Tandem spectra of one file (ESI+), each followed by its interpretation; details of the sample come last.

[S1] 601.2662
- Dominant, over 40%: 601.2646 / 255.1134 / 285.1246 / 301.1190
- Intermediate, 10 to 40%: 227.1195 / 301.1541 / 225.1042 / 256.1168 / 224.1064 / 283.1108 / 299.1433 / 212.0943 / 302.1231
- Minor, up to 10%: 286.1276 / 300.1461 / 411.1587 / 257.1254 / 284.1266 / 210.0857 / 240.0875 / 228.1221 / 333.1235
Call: Ion C33H37N4O7+, likely [M+H]+ of C33H36N4O7; structure open. Class: Tetrapyrroles and derivatives. Estimated probability 0.94. Eluted at 243 s.
Peak formulas, by exact mass: 601.2646: C33H37N4O7+ precursor | 411.1587: C27H23O4+ | 333.1235: C20H17N2O3+ | 301.1541: C17H21N2O3+ | 301.1190: C16H17N2O4+ | 300.1461: C17H20N2O3+• | 299.1433: C22H19O+ | 283.1108: C21H15O+ | 257.1254: C12H19NO5+• | 255.1134: C15H15N2O2+ | 240.0875: C11H14NO5+ | 224.1064: C15H14NO+ | 212.0943: C13H12N2O+•

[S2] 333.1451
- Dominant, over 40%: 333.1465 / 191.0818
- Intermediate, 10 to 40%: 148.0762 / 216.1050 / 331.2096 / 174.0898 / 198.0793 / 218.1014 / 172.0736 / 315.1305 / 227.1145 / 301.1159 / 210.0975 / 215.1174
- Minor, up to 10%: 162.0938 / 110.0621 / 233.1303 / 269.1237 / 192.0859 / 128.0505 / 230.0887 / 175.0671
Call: Not annotated. Eluted at 244 s.

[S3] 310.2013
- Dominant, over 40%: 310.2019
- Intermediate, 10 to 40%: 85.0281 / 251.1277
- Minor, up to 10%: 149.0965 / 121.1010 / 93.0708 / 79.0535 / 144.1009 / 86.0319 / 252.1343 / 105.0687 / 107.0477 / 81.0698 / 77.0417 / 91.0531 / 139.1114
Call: Fragments are those of a acylcarnitine. Mass fits CAR 10:3, C17H27NO4, as [M+H]+. Eluted at 272 s.
Peak formulas, by exact mass: 310.2019: C17H28NO4+ precursor | 251.1277: C14H19O4+ | 149.0965: C10H13O+ | 144.1009: C7H14NO2+ | 121.1010: C9H13+ | 93.0708: C7H9+ | 85.0281: C4H5O2+ | 79.0535: C6H7+

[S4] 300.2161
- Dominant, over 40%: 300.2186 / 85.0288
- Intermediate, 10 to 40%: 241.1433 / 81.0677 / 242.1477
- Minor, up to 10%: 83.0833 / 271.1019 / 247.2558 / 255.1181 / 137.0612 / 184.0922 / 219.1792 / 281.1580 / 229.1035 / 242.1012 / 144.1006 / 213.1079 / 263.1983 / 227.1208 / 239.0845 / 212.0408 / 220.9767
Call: [M+H]+ of CAR 9:1, C16H29NO4 (rule-based lipid annotation). Eluted at 276 s.
Peak formulas, by exact mass: 300.2186: C16H30NO4+ precursor | 241.1433: C13H21O4+ | 85.0288: C4H5O2+

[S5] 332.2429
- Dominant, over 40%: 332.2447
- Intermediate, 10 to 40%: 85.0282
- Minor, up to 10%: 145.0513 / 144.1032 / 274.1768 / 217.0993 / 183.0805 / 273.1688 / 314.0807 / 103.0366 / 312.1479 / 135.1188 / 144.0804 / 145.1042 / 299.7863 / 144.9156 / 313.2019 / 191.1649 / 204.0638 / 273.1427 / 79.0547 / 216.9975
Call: Lipid: CAR 10:0;O (C17H33NO5, [M+H]+). The places of the oxygens and of any double bond are not determined. Eluted at 280 s.
Peak formulas, by exact mass: 332.2447: C17H34NO5+ precursor | 273.1688: C14H25O5+ | 191.1649: C10H23O3+ | 144.0804: C10H10N+ | 85.0282: C4H5O2+ | 79.0547: C6H7+

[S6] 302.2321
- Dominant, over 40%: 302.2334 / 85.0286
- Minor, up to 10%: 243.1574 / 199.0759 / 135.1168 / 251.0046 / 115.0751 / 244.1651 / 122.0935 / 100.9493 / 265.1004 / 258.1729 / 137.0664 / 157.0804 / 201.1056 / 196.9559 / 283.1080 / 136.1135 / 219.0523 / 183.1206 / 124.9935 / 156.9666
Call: Composition C16H32NO4+; not identified further. Class: Fatty Acyls. Estimated probability 0.92. Eluted at 294 s.
Peak formulas, by exact mass: 302.2334: C16H32NO4+ precursor | 135.1168: C10H15+ | 115.0751: C6H11O2+ | 85.0286: C4H5O2+

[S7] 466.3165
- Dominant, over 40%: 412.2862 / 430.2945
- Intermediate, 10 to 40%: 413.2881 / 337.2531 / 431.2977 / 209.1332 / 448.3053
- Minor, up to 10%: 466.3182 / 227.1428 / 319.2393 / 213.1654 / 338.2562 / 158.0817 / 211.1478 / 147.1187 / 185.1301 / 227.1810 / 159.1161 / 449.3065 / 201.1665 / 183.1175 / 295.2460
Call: Putatively glycocholic acid (C26H43NO6, [M+H]+): CC(CCC(=O)NCC(=O)O)C1CCC2C3C(O)CC4CC(O)CCC4(C)C3CC(O)C12C. Belongs to Steroids and steroid derivatives. Eluted at 331 s.
Peak formulas, by exact mass: 466.3182: C26H44NO6+ precursor | 448.3053: C26H42NO5+ | 430.2945: C26H40NO4+ | 337.2531: C24H33O+ | 227.1428: C16H19O+ | 211.1478: C16H19+ | 209.1332: C16H17+ | 183.1175: C14H15+ | 159.1161: C12H15+ | 158.0817: C7H12NO3+

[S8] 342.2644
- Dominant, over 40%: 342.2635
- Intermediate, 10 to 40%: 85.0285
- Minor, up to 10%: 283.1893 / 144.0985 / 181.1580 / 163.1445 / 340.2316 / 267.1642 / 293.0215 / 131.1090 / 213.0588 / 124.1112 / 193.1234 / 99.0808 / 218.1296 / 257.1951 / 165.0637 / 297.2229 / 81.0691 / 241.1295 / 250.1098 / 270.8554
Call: Composition C19H36NO4+; not identified further. Class: Fatty Acyls. Estimated probability 0.97. Eluted at 363 s.
Peak formulas, by exact mass: 342.2635: C19H36NO4+ precursor | 283.1893: C16H27O4+ | 181.1580: C12H21O+ | 124.1112: C8H14N+ | 85.0285: C4H5O2+

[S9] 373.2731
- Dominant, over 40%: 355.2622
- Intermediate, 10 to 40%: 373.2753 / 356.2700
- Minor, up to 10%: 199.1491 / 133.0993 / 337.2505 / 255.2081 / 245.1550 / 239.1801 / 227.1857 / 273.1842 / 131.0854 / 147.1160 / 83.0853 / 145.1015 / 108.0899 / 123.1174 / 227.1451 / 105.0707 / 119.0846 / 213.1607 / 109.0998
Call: Composition C24H37O3+; not identified further. Class: Steroids and steroid derivatives. Estimated probability 0.95. Eluted at 366 s.
Peak formulas, by exact mass: 373.2753: C24H37O3+ precursor | 356.2700: C24H36O2+• | 355.2622: C24H35O2+ | 273.1842: C18H25O2+ | 239.1801: C18H23+ | 147.1160: C11H15+ | 145.1015: C11H13+ | 131.0854: C10H11+ | 123.1174: C9H15+ | 119.0846: C9H11+ | 105.0707: C8H9+ | 83.0853: C6H11+

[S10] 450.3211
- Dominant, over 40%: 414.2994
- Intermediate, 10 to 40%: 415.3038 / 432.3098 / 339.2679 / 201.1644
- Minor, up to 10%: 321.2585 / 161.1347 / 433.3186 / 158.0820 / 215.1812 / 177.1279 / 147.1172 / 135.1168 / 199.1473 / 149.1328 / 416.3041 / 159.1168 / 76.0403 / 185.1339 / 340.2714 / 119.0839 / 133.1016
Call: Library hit: Glycoursodeoxycholic acid; C26H43NO5; [M+H]+; CC(CCC(=O)NCC(=O)O)C1CCC2C3C(O)CC4CC(O)CCC4(C)C3CCC12C. (Lipids and lipid-like molecules > Steroids and steroid derivatives). Eluted at 376 s.
Peak formulas, by exact mass: 432.3098: C26H42NO4+ | 414.2994: C26H40NO3+ | 339.2679: C24H35O+ | 321.2585: C24H33+ | 201.1644: C15H21+ | 199.1473: C15H19+ | 177.1279: C12H17O+ | 158.0820: C7H12NO3+ | 147.1172: C11H15+ | 135.1168: C10H15+

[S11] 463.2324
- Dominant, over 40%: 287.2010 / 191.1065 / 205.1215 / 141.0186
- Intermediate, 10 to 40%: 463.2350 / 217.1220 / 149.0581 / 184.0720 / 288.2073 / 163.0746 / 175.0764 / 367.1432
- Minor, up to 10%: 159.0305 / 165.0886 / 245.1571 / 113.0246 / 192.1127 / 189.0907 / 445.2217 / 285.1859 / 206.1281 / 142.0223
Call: Composition C25H35O8+; not identified further. Estimated probability 0.98. Eluted at 387 s.
Peak formulas, by exact mass: 463.2350: C25H35O8+ precursor | 445.2217: C25H33O7+ | 287.2010: C19H27O2+ | 217.1220: C14H17O2+ | 205.1215: C13H17O2+ | 191.1065: C12H15O2+ | 189.0907: C12H13O2+ | 163.0746: C10H11O2+ | 141.0186: C6H5O4+

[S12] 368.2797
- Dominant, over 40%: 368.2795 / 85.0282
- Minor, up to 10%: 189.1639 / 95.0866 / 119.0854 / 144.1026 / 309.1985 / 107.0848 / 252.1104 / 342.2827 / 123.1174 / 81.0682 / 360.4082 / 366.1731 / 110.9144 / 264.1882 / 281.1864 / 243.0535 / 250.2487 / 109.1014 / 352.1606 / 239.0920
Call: Composition C21H38NO4+; not identified further. Class: Fatty Acyls. Estimated probability 0.99. Eluted at 393 s.
Peak formulas, by exact mass: 368.2795: C21H38NO4+ precursor | 189.1639: C14H21+ | 144.1026: C7H14NO2+ | 119.0854: C9H11+ | 107.0848: C8H11+ | 85.0282: C4H5O2+

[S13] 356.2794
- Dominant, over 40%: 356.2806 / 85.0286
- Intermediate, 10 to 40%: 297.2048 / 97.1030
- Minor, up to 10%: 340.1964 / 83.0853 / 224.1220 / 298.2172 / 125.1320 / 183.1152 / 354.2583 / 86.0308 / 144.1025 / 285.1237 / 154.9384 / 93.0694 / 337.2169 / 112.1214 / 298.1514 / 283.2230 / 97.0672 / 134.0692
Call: Lipid: CAR 13:1 (C20H37NO4, [M+H]+). Eluted at 395 s.
Peak formulas, by exact mass: 356.2806: C20H38NO4+ precursor | 297.2048: C17H29O4+ | 144.1025: C7H14NO2+ | 125.1320: C9H17+ | 93.0694: C7H9+ | 85.0286: C4H5O2+ | 83.0853: C6H11+

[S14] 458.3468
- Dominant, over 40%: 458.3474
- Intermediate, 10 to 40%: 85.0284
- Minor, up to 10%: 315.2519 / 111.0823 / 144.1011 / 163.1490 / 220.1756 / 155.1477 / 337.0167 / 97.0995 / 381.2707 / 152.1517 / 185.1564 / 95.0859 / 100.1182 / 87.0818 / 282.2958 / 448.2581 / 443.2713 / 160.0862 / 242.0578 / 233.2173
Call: acylcarnitine; CAR 18:1;O2; C25H47NO6; [M+H]+. The places of the oxygens and of any double bond are not determined. Eluted at 406 s.
Peak formulas, by exact mass: 458.3474: C25H48NO6+ precursor | 315.2519: C18H35O4+ | 163.1490: C12H19+ | 144.1011: C7H14NO2+ | 95.0859: C7H11+ | 85.0284: C4H5O2+

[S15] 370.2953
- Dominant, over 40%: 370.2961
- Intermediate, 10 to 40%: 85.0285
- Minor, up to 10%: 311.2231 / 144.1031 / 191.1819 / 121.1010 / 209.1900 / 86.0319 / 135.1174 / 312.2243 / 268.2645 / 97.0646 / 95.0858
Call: Fragments are those of a acylcarnitine. Mass fits CAR 14:1, C21H39NO4, as [M+H]+. Eluted at 418 s.
Peak formulas, by exact mass: 370.2961: C21H40NO4+ precursor | 209.1900: C14H25O+ | 121.1010: C9H13+ | 85.0285: C4H5O2+

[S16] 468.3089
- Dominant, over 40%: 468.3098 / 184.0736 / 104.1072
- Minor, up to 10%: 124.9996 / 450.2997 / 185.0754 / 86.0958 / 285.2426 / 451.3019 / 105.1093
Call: LPC 14:0, C22H46NO7P, [M+H]+; lysophosphatidylcholine by its class-specific fragments. Eluted at 424 s.
Peak formulas, by exact mass: 468.3098: C22H47NO7P+ precursor | 285.2426: C17H33O3+ | 124.9996: C2H6O4P+ | 104.1072: C5H14NO+ | 86.0958: C5H12N+

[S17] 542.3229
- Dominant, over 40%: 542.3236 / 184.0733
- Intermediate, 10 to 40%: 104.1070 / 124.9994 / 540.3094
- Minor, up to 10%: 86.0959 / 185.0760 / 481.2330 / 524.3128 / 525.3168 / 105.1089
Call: Level 3: LPC 20:5 | C28H48NO7P | [M+H]+. Eluted at 434 s.
Peak formulas, by exact mass: 542.3236: C28H49NO7P+ precursor | 524.3128: C28H47NO6P+ | 124.9994: C2H6O4P+ | 104.1070: C5H14NO+ | 86.0959: C5H12N+

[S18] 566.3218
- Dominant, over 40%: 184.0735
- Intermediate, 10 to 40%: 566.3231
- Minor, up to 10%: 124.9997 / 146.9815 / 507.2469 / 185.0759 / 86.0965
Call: Composition C28H50NNaO7P+; not identified further. Class: Glycerophospholipids. Estimated probability 1.00. Eluted at 453 s.
Peak formulas, by exact mass: 566.3231: C28H50NNaO7P+ precursor | 507.2469: C25H41NaO7P+ | 146.9815: C2H5NaO4P+ | 86.0965: C5H12N+

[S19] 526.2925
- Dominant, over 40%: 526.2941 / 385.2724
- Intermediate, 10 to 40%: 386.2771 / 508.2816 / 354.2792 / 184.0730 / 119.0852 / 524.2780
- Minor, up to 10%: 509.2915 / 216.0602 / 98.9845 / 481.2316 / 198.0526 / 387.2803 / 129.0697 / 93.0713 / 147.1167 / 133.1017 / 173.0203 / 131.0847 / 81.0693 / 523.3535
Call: Composition C27H45NO7P+; not identified further. Class: Glycerophospholipids. Estimated probability 0.98. Eluted at 456 s.
Peak formulas, by exact mass: 526.2941: C27H45NO7P+ precursor | 509.2915: C27H44NO6P+• | 508.2816: C27H43NO6P+ | 385.2724: C25H37O3+ | 354.2792: C24H36NO+ | 198.0526: C5H13NO5P+ | 173.0203: C3H10O6P+ | 147.1167: C11H15+ | 133.1017: C10H13+ | 131.0847: C10H11+ | 129.0697: C10H9+ | 119.0852: C9H11+ | 98.9845: H4O4P+ | 81.0693: C6H9+

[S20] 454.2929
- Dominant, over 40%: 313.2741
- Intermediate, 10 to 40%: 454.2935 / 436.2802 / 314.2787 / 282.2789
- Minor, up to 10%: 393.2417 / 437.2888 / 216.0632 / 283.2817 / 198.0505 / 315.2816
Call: Level 3: LPE 16:0 | C21H44NO7P | [M+H]+. The spectrum gives chain length, not branching or attachment site. Eluted at 471 s.
Peak formulas, by exact mass: 454.2935: C21H45NO7P+ precursor | 313.2741: C19H37O3+ | 282.2789: C18H36NO+

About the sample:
Sample origin: Homo sapiens
MS platform: maXis 4G
Preparation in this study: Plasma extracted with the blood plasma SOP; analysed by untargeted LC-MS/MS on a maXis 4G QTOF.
Material: blood plasma
Clinical group: healthy
Data set: Nobel twin study blood plasma
Keywords: blood, serum, twins, NAFLD, Cirrhosis
